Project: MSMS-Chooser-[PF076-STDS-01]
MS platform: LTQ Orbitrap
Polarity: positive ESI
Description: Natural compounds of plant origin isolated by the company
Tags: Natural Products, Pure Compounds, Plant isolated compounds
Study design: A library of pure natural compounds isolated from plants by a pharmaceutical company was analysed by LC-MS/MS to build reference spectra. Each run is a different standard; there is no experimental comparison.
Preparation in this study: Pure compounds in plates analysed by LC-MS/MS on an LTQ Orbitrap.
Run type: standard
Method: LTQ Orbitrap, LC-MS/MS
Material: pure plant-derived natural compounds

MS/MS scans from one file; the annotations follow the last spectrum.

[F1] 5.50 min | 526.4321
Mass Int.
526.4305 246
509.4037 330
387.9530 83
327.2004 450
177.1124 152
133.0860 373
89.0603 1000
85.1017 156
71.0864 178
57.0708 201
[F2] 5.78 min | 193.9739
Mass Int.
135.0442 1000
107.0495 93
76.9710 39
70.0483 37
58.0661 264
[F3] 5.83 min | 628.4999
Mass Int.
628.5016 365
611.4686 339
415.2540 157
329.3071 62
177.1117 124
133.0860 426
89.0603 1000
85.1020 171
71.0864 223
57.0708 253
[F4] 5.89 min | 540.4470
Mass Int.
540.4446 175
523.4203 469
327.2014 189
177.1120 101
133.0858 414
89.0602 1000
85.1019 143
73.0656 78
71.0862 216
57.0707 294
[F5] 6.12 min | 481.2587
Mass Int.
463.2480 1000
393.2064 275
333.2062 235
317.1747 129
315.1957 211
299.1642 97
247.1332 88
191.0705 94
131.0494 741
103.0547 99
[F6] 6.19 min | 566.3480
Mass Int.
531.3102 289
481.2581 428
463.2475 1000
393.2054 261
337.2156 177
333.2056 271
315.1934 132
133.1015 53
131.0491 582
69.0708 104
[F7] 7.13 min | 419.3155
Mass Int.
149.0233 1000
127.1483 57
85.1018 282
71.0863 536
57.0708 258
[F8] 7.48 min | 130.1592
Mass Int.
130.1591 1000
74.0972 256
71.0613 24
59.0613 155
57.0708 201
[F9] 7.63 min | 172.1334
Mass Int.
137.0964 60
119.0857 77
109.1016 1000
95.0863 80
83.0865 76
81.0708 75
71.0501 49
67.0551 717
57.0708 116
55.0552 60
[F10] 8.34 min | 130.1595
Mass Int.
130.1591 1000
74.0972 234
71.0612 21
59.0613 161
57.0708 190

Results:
F1 (526.4321): Likely formula C27H56O8 ([M+NH4]+, ion C27H60NO8+). Likely class: Organooxygen compounds.
Annotated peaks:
m/z 526.4305 precursor
m/z 509.4037 C27H57O8+
m/z 327.2004 C14H31O8+
m/z 85.1017 C6H13+
m/z 71.0864 C5H11+
m/z 57.0708 C4H9+
Chance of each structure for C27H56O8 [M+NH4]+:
CCCCCCCCCCCCCOCCOCCOCCOCCOCCOCCOCCO: 19%
CCCCCCCCCCCC(C)OCCOCCOCCOCCOCCOCCOCCO (in silico): 10%
other: 71%
F2 (193.9739): No confident match or formula.
F3 (628.4999): Likely formula C32H66O10 ([M+NH4]+, ion C32H70NO10+). Likely class: Organooxygen compounds.
Annotated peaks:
m/z 628.5016 precursor
m/z 415.2540 C18H39O10+
m/z 329.3071 C20H41O3+
m/z 177.1117 C8H17O4+
m/z 133.0860 C6H13O3+
m/z 89.0603 C4H9O2+
m/z 85.1020 C6H13+
m/z 71.0864 C5H11+
m/z 57.0708 C4H9+
Chance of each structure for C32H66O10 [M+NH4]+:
CCCCCCCCCCCCCCOCCOCCOCCOCCOCCOCCOCCOCCOCCO: 50%
other: 50%
F4 (540.4470): Likely formula C28H58O8 ([M+NH4]+, ion C28H62NO8+). Likely class: Organooxygen compounds.
Annotated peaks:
m/z 540.4446 precursor
m/z 523.4203 C28H59O8+
m/z 327.2014 C14H31O8+
m/z 85.1019 C6H13+
m/z 73.0656 C4H9O+
m/z 71.0862 C5H11+
m/z 57.0707 C4H9+
Chance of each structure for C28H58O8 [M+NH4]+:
CCCCCCCCCCCCCCOCCOCCOCCOCCOCCOCCOCCO: 53%
other: 47%
F5 (481.2587): Likely formula C29H36O6 ([M+H]+, ion C29H37O6+).
Annotated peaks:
m/z 463.2480 C29H35O5+
m/z 393.2064 C25H29O4+
m/z 333.2062 C20H29O4+
m/z 317.1747 C19H25O4+
m/z 315.1957 C20H27O3+
m/z 299.1642 C19H23O3+
m/z 247.1332 C15H19O3+
m/z 191.0705 C11H11O3+
m/z 131.0494 C9H7O+
m/z 103.0547 C8H7+
F6 (566.3480): Likely formula C34H44O6 ([M+NH4]+, ion C34H48NO6+).
Annotated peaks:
m/z 531.3102 C34H43O5+
m/z 481.2581 C29H37O6+
m/z 463.2475 C29H35O5+
m/z 393.2054 C25H29O4+
m/z 337.2156 C23H29O2+
m/z 333.2056 C20H29O4+
m/z 133.1015 C10H13+
m/z 131.0491 C9H7O+
m/z 69.0708 C5H9+
F7 (419.3155): Level 4: C26H42O4 | [M+H]+.
Annotated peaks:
m/z 149.0233 C8H5O3+
m/z 127.1483 C9H19+
m/z 85.1018 C6H13+
m/z 71.0863 C5H11+
m/z 57.0708 C4H9+
F8 (130.1592): Ion formula C8H20N+; adduct and structure open. Likely class: Organonitrogen compounds.
Annotated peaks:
m/z 130.1591 precursor
m/z 74.0972 C4H12N+
m/z 57.0708 C4H9+
F9 (172.1334): Ion formula C9H18NO2+; adduct and structure open.
Annotated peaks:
m/z 137.0964 C9H13O+
m/z 119.0857 C9H11+
m/z 109.1016 C8H13+
m/z 95.0863 C7H11+
m/z 83.0865 C6H11+
m/z 81.0708 C6H9+
m/z 71.0501 C4H7O+
m/z 67.0551 C5H7+
m/z 57.0708 C4H9+
m/z 55.0552 C4H7+
F10 (130.1595): Ion formula C8H20N+; adduct and structure open. Likely class: Organonitrogen compounds.
Annotated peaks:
m/z 130.1591 precursor
m/z 74.0972 C4H12N+
m/z 57.0708 C4H9+
